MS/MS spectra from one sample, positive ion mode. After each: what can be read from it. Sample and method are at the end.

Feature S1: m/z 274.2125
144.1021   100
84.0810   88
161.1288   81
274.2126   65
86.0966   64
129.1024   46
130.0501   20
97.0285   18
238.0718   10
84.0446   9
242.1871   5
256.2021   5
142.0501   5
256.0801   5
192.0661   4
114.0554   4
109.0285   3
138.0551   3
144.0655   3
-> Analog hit: H-Lys-Leu-OH | CC(C)CC(NC(=O)C(N)CCCCN)C(=O)O | [M+H]+ | delta +14.0157 | +CH2. That gives C13H27N3O3 ([M+H]+). Treat the relationship as a lead only. It comes off at 167 s.
Annotated peaks: 274.2126: C13H28N3O3+ (precursor) | 256.2021: C13H26N3O2+ (loss of H2O) | 242.1871: C12H24N3O2+ (loss of CH4O) | 161.1288: C7H17N2O2+ | 144.1021: C7H14NO2+ | 144.0655: C6H10NO3+ | 130.0501: C5H8NO3+ | 129.1024: C6H13N2O+ | 86.0966: C5H12N+ | 84.0810: C5H10N+ | 84.0446: C4H6NO+

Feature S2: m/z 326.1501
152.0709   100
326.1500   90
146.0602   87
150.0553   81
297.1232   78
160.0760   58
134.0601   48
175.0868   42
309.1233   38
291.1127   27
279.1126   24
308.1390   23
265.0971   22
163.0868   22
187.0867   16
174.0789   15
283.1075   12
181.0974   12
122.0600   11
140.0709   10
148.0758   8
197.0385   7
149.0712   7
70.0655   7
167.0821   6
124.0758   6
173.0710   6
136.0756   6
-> C18H20N3O3+; most likely C18H19N3O3 as [M+H]+. No structure assigned. It comes off at 198 s.
Annotated peaks: 326.1500: C18H20N3O3+ (precursor) | 309.1233: C18H17N2O3+ (loss of NH3) | 308.1390: C18H18N3O2+ (loss of H2O) | 297.1232: C17H17N2O3+ (loss of CH3N) | 291.1127: C18H15N2O2+ (loss of H2O + NH3) | 283.1075: C16H15N2O3+ (loss of C2H5N) | 279.1126: C17H15N2O2+ (loss of CH5NO) | 265.0971: C16H13N2O2+ (loss of C2H7NO) | 187.0867: C11H11N2O+ | 181.0974: C9H13N2O2+ | 175.0868: C10H11N2O+ | 174.0789: C10H10N2O+• | 173.0710: C10H9N2O+ | 167.0821: C8H11N2O2+ | 163.0868: C9H11N2O+ | 160.0760: C10H10NO+ | 152.0709: C8H10NO2+ | 150.0553: C8H8NO2+ | 149.0712: C8H9N2O+ | 148.0758: C9H10NO+ | 146.0602: C9H8NO+ | 140.0709: C7H10NO2+ | 136.0756: C8H10NO+ | 134.0601: C8H8NO+ | 124.0758: C7H10NO+ | 122.0600: C7H8NO+ | 70.0655: C4H8N+
Possible structures for C18H19N3O3 [M+H]+ (probability): Cc1ncc(CO)c(C=NCCc2c[nH]c3ccc(O)cc23)c1O 0.20 | Cc1ncc(CO)c(C2NCCc3c2[nH]c2ccc(O)cc32)c1O (in silico) 0.07 | something else 0.73

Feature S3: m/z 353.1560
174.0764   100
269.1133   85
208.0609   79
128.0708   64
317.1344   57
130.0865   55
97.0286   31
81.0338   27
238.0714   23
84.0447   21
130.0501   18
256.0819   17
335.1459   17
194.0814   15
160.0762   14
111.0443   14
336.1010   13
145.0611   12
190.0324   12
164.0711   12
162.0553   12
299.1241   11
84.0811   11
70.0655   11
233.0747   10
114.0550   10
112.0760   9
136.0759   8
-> C13H25N2O9+; most likely C13H24N2O9 as [M+H]+. No structure assigned. Class: Carboxylic acids and derivatives. It comes off at 72 s.
Annotated peaks: 335.1459: C13H23N2O8+ (loss of H2O) | 317.1344: C13H21N2O7+ (loss of 2 H2O) | 299.1241: C13H19N2O6+ (loss of 3 H2O) | 269.1133: C12H17N2O5+ (loss of CH8O4) | 256.0819: C11H14NO6+ (loss of C2H11NO3) | 238.0714: C11H12NO5+ | 208.0609: C10H10NO4+ | 194.0814: C10H12NO3+ | 174.0764: C7H12NO4+ | 164.0711: C9H10NO2+ | 162.0553: C9H8NO2+ | 160.0762: C10H10NO+ | 145.0611: C5H9N2O3+ | 136.0759: C8H10NO+ | 130.0865: C6H12NO2+ | 130.0501: C5H8NO3+ | 128.0708: C6H10NO2+ | 114.0550: C5H8NO2+ | 112.0760: C6H10NO+ | 111.0443: C6H7O2+ | 97.0286: C5H5O2+ | 84.0811: C5H10N+ | 84.0447: C4H6NO+ | 81.0338: C5H5O+ | 70.0655: C4H8N+

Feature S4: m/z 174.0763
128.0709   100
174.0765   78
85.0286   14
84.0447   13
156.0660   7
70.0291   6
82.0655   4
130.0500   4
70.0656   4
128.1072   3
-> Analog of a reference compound (CCCNC(CCC(=O)O)C(=O)O); mass difference -16.0313, -CH4. Formula C7H11NO4, [M+H]+. Treat the relationship as a lead only. Co-elutes with S3, which gives this ion as a fragment: possibly formed in the source. It comes off at 69 s.
Annotated peaks: 174.0765: C7H12NO4+ (precursor) | 156.0660: C7H10NO3+ (loss of H2O) | 130.0500: C5H8NO3+ (loss of C2H4O) | 128.0709: C6H10NO2+ (loss of CH2O2) | 85.0286: C4H5O2+ (loss of C3H7NO2) | 84.0447: C4H6NO+ (loss of C3H6O3) | 82.0655: C5H8N+ (loss of C2H4O4)

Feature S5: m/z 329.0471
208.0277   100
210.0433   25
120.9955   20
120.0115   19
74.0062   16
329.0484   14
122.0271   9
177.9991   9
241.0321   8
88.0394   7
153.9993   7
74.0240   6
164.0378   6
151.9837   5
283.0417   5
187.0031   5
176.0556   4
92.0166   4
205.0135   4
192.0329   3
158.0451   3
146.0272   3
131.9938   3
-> C9H17N2O7S2+; most likely C9H16N2O7S2 as [M+H]+. No structure assigned. Class: Carboxylic acids and derivatives. It comes off at 138 s.
Annotated peaks: 329.0484: C9H17N2O7S2+ (precursor) | 283.0417: C8H15N2O5S2+ (loss of CH2O2) | 241.0321: C6H13N2O4S2+ (loss of C3H4O3) | 210.0433: C6H12NO5S+ | 208.0277: C6H10NO5S+ | 187.0031: C2H7N2O6S+ | 164.0378: C5H10NO3S+ | 122.0271: C3H8NO2S+ | 120.9955: C3H5O3S+ | 120.0115: C3H6NO2S+ | 92.0166: C2H6NOS+ | 88.0394: C3H6NO2+ | 74.0240: C2H4NO2+ | 74.0062: C2H4NS+
Possible structures for C9H16N2O7S2 [M+H]+ (probability): NC(CSSCC(NC(=O)C(O)CO)C(=O)O)C(=O)O 0.19 | NC(CSSCC(N)C(=O)OCC(O)C(=O)O)C(=O)O (in silico) 0.05 | something else 0.76

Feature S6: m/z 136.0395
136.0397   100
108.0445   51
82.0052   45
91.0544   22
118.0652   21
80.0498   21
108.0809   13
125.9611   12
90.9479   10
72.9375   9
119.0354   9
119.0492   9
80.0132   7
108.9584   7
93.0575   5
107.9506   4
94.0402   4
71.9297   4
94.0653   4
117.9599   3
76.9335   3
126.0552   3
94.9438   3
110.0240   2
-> Ion formula C7H6NO2+; adduct and structure open. It comes off at 196 s.
Annotated peaks: 136.0397: C7H6NO2+ (precursor) | 110.0240: C5H4NO2+ (loss of C2H2) | 108.0445: C6H6NO+ (loss of CO) | 82.0052: C4H2O2+• | 80.0498: C5H6N+ (loss of C2O2) | 80.0132: C4H2NO+ (loss of C3H4O)

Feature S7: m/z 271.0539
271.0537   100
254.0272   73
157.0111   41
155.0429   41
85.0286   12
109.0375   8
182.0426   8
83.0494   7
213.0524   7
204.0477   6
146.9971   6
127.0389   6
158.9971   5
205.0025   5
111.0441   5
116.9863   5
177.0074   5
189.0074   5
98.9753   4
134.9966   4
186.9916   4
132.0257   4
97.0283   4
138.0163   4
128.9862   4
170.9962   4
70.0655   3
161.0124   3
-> C8H12N2NaO7+; most likely C8H12N2O7 as [M+Na]+. No structure assigned. Class: Carboxylic acids and derivatives. It comes off at 171 s.
Annotated peaks: 271.0537: C8H12N2NaO7+ (precursor) | 254.0272: C8H9NNaO7+ (loss of NH3) | 204.0477: C5H11NNaO6+ (loss of C3HNO) | 182.0426: C6H9NNaO4+ (loss of C2H3NO3) | 157.0111: C4H6NaO5+ | 155.0429: C4H8N2NaO3+ | 138.0163: C4H5NNaO3+ | 127.0389: C6H7O3+ | 111.0441: C6H7O2+ | 109.0375: C3H6N2NaO+ | 97.0283: C5H5O2+ | 85.0286: C4H5O2+ | 83.0494: C5H7O+ | 70.0655: C4H8N+
Possible structures for C8H12N2O7 [M+Na]+ (probability): NC(=O)CC(NC(=O)COCC(=O)O)C(=O)O (in silico) 0.08 | NC(=O)CC(NC(=O)C(O)CC(=O)O)C(=O)O (in silico) 0.05 | something else 0.87

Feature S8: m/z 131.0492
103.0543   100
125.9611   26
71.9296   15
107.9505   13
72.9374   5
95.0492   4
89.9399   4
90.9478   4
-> Ion formula C9H7O+; adduct and structure open. It comes off at 218 s.
Annotated peaks: 103.0543: C8H7+ (loss of CO)
Possible structures for C9H8O2 [M+H-H2O]+ (probability): Cinnamic acid, O=C(O)C=Cc1ccccc1 0.42 | something else 0.58

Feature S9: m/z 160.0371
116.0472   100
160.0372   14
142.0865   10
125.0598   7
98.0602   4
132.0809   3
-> C7H7NNaO2+; most likely C7H7NO2 as [M+Na]+. No structure assigned. It comes off at 79 s.
Annotated peaks: 160.0372: C7H7NNaO2+ (precursor) | 116.0472: C6H7NNa+ (loss of CO2)
Possible structures for C7H7NO2 [M+Na]+ (probability): 2-Pyridylacetic acid, O=C(O)Cc1ccccn1 0.12 | 6-methylpyridine-2-carboxylic acid, Cc1cccc(C(=O)O)n1 0.06 | something else 0.82

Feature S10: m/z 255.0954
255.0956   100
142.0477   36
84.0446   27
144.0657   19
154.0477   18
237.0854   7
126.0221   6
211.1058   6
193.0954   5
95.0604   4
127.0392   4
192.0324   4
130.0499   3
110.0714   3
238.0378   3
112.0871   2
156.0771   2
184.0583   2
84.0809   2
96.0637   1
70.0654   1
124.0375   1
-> C9H16N2NaO5+; most likely C9H16N2O5 as [M+Na]+. No structure assigned. Class: Carboxylic acids and derivatives. It comes off at 216 s.
Annotated peaks: 255.0956: C9H16N2NaO5+ (precursor) | 237.0854: C9H14N2NaO4+ (loss of H2O) | 211.1058: C8H16N2NaO3+ (loss of CO2) | 193.0954: C8H14N2NaO2+ (loss of CH2O3) | 184.0583: C6H11NNaO4+ (loss of C3H5NO) | 154.0477: C5H9NNaO3+ | 144.0657: C6H10NO3+ | 142.0477: C4H9NNaO3+ | 130.0499: C5H8NO3+ | 127.0392: C6H7O3+ | 95.0604: C5H7N2+ | 84.0809: C5H10N+ | 84.0446: C4H6NO+

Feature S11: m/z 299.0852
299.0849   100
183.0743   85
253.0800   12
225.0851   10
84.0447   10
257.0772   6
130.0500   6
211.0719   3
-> C10H16N2NaO7+; most likely C10H16N2O7 as [M+Na]+. No structure assigned. It comes off at 226 s.
Annotated peaks: 299.0849: C10H16N2NaO7+ (precursor) | 257.0772: C10H13N2O6+ (loss of H3NaO) | 253.0800: C9H14N2NaO5+ (loss of CH2O2) | 225.0851: C8H14N2NaO4+ (loss of C2H2O3) | 183.0743: C6H12N2NaO3+ | 130.0500: C5H8NO3+ | 84.0447: C4H6NO+

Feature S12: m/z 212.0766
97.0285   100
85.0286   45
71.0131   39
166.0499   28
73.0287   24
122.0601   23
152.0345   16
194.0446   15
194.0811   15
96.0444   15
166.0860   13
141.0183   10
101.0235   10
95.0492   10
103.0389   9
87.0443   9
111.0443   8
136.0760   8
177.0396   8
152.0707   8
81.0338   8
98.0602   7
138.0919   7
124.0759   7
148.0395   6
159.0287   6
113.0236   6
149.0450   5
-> Tentative composition C6H14NO7+. It comes off at 100 s.
Annotated peaks: 177.0396: C6H9O6+ (loss of H2O + NH3) | 159.0287: C6H7O5+ (loss of 2 H2O + NH3) | 149.0450: C5H9O5+ (loss of CH5NO2) | 141.0183: C6H5O4+ (loss of H9NO3) | 113.0236: C5H5O3+ (loss of CH9NO4) | 103.0389: C4H7O3+ | 101.0235: C4H5O3+ | 97.0285: C5H5O2+ | 87.0443: C4H7O2+ | 85.0286: C4H5O2+ | 81.0338: C5H5O+ | 73.0287: C3H5O2+ | 71.0131: C3H3O2+

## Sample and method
Species named by the depositors: Solanum lycopersicum
Instrument: Q Exactive
Study design: Untargeted LC-MS profiling of tomato (Solanum lycopersicum) tissues, seedlings, soil and endophytic fungi (Ampelomyces, Penicillium). The design compares plant parts and seedling stages.
Sample: extract: methanol-water (1:1); method: Scherzo column, positive ESI, Q Exactive
Project: Tomato Endophyte Positive Mode
